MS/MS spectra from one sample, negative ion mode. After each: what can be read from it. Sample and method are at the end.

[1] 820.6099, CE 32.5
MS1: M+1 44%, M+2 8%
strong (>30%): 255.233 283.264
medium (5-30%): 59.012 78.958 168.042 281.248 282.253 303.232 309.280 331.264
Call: C44H87NO10P-; most likely C42H84NO8P as [M+CH3COO]-. No structure assigned. Eluted at 3.4 min.
Fragment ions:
- 331.264: C22H35O2-
- 309.280: C20H37O2-
- 303.232: C20H31O2-
- 283.264: C18H35O2-
- 281.248: C18H33O2-
- 255.233: C16H31O2-
- 168.042: C8H8O4-•

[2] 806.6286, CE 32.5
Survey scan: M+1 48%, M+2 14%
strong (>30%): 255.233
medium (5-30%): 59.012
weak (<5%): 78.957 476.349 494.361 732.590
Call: C44H89NO9P-; most likely C42H86NO7P as [M+CH3COO]-. No structure assigned. Eluted at 3.4 min.
Fragment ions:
- 255.233: C16H31O2-

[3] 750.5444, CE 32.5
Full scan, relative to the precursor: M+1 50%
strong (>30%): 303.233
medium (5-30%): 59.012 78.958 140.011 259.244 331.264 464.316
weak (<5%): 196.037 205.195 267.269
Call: C43H77NO7P-; most likely C43H78NO7P as [M-H]-. No structure assigned. Likely class: Glycerophospholipids. Eluted at 3.4 min.
Fragment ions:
- 331.264: C22H35O2-
- 303.233: C20H31O2-
- 196.037: C5H11NO5P-
- 140.011: C6H4O4-•

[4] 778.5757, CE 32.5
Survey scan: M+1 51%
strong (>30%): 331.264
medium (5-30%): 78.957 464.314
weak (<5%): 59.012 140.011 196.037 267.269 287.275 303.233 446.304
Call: Lipid PE O-40:5 (C45H82NO7P, [M-H]-); chains and positions are not fixed. Eluted at 3.4 min.
Fragment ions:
- 464.314: C23H47NO6P-
- 331.264: C22H35O2-
- 303.233: C20H31O2-
- 196.037: C5H11NO5P-

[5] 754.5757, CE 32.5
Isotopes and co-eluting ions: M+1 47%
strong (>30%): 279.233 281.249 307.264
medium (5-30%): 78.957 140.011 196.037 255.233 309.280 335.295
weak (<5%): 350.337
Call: C43H81NO7P-; most likely C43H82NO7P as [M-H]-. No structure assigned. Eluted at 3.4 min.
Fragment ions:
- 335.295: C22H39O2-
- 309.280: C20H37O2-
- 307.264: C20H35O2-
- 281.249: C18H33O2-
- 279.233: C18H31O2-
- 255.233: C16H31O2-
- 196.037: C5H11NO5P-
- 140.011: C6H4O4-•

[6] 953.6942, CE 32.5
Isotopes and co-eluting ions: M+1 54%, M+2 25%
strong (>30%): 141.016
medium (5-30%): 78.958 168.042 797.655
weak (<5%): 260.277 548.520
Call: Composition C51H99N2NaO10P-; not identified further. Another ion of the same compound would help confirm this. Eluted at 3.5 min.

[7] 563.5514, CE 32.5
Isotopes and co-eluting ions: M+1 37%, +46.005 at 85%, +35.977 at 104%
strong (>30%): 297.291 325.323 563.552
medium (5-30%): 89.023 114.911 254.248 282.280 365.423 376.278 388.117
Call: C36H71N2O2-; most likely C36H72N2O2 as [M-H]-. No structure assigned. Eluted at 3.5 min.
Ranked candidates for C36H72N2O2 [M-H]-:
- N-[2-(hexadecanoylamino)ethyl]octadecanamide, CCCCCCCCCCCCCCCCCC(=O)NCCNC(=O)CCCCCCCCCCCCCCC (0.46)
- not listed (0.54)
Fragment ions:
- 563.552: C36H71N2O2- (precursor)
- 325.323: C20H41N2O-
- 297.291: C18H37N2O-
- 282.280: C18H36NO-
- 254.248: C16H32NO-

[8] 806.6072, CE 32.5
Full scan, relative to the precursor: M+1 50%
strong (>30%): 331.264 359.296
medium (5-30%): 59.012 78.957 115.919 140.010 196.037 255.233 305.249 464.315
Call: C47H85NO7P-; most likely C47H86NO7P as [M-H]-. No structure assigned. Likely class: Glycerophospholipids. Eluted at 3.5 min.
Fragment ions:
- 464.315: C23H47NO6P-
- 359.296: C24H39O2-
- 331.264: C22H35O2-
- 305.249: C20H33O2-
- 255.233: C16H31O2-
- 196.037: C5H11NO5P-

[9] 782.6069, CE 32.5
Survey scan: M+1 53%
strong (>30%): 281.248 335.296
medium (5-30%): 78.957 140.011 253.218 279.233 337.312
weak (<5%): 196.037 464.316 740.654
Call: C45H85NO7P-; most likely C45H86NO7P as [M-H]-. No structure assigned. Likely class: Glycerophospholipids. Eluted at 3.5 min.
Fragment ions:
- 335.296: C22H39O2-
- 281.248: C18H33O2-
- 279.233: C18H31O2-
- 196.037: C5H11NO5P-

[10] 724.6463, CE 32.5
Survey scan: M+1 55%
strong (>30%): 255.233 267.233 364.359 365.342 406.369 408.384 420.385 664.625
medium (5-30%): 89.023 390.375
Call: C42H83NO4, [M+CH3COO]-: Cer 42:1;O3 or an isomer (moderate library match). Eluted at 3.5 min.
Fragment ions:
- 664.625: C42H82NO4- (loss of C2H4O2)
- 420.385: C27H50NO2-
- 408.384: C26H50NO2-
- 406.369: C26H48NO2-
- 365.342: C24H45O2-
- 364.359: C24H46NO-
- 267.233: C17H31O2-
- 255.233: C16H31O2-

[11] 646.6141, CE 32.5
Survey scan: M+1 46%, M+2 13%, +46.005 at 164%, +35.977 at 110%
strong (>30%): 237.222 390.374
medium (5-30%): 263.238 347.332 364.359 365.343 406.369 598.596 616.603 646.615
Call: C42H80NO3-; most likely C42H81NO3 as [M-H]-. No structure assigned. Eluted at 3.5 min.
Fragment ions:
- 646.615: C42H80NO3- (precursor)
- 616.603: C41H78NO2- (loss of CH2O)
- 406.369: C26H48NO2-
- 390.374: C26H48NO-
- 365.343: C24H45O2-
- 364.359: C24H46NO-
- 347.332: C24H43O-
- 263.238: C18H31O-
- 237.222: C16H29O-

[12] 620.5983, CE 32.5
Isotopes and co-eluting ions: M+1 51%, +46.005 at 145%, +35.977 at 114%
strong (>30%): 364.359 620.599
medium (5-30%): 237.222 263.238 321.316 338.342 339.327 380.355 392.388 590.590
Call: Level 3: C40H79NO3 | [M-H]- | Cer 40:1;O2 or isomer. Sum composition; the individual chains are not resolved. Eluted at 3.5 min.
Fragment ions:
- 620.599: C40H78NO3- (precursor)
- 364.359: C24H46NO-
- 339.327: C22H43O2-
- 338.342: C22H44NO-
- 321.316: C22H41O-
- 263.238: C18H31O-
- 237.222: C16H29O-

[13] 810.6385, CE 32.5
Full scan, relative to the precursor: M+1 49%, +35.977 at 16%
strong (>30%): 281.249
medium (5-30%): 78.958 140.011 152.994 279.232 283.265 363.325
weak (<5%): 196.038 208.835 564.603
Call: Lipid PE O-42:3 (C47H90NO7P, [M-H]-); chains and positions are not fixed. Eluted at 3.6 min.
Fragment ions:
- 283.265: C18H35O2-
- 281.249: C18H33O2-
- 279.232: C18H31O2-

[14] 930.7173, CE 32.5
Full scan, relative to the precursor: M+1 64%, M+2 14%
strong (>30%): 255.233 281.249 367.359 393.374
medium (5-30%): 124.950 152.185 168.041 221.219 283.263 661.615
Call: C52H101NO10P-; most likely C50H98NO8P as [M+CH3COO]-. No structure assigned. Eluted at 3.6 min.
Fragment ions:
- 393.374: C26H49O2-
- 367.359: C24H47O2-
- 283.263: C18H35O2-
- 281.249: C18H33O2-
- 255.233: C16H31O2-

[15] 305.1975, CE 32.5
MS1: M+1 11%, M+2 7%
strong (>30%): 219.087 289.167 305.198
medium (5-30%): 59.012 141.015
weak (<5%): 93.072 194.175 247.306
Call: No confident match or formula. Eluted at 3.6 min.

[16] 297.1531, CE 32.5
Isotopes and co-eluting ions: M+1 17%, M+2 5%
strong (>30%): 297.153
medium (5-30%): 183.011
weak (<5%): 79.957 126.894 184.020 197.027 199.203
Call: C16H25O3S-; most likely C16H26O3S as [M-H]-. No structure assigned. Eluted at 4.1 min.
Ranked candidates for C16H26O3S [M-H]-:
- 4-decan-3-ylbenzenesulfonic acid, CCCCCCCC(CC)c1ccc(S(=O)(=O)O)cc1 (0.19)
- 4-decan-2-ylbenzenesulfonic acid, CCCCCCCCC(C)c1ccc(S(=O)(=O)O)cc1 (0.07)
- 4-decylbenzenesulfonic acid, CCCCCCCCCCc1ccc(S(=O)(=O)O)cc1 (0.05)
- 4-decan-5-ylbenzenesulfonic acid, CCCCCC(CCCC)c1ccc(S(=O)(=O)O)cc1 (0.04)
- C10-LAS, CCCCCCC(CCC)c1ccc(S(=O)(=O)O)cc1 (0.04)
- not listed (0.61)
Fragment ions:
- 297.153: C16H25O3S- (precursor)
- 197.027: C9H9O3S- (loss of C7H16)
- 183.011: C8H7O3S- (loss of C8H18)

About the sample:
Sample origin: Homo sapiens
Instrument: Thermo Q Exactive Orbitrap
Material: whole blood
Clinical group: maple syrup urine disease
Extract: methanol
Method: reversed-phase C18, negative mode
Run details: chromatography: Reversed phase; Phenomenex Kinetex C18 (30 x 2.1mm,1.7um); sample source: Whole blood
Dataset: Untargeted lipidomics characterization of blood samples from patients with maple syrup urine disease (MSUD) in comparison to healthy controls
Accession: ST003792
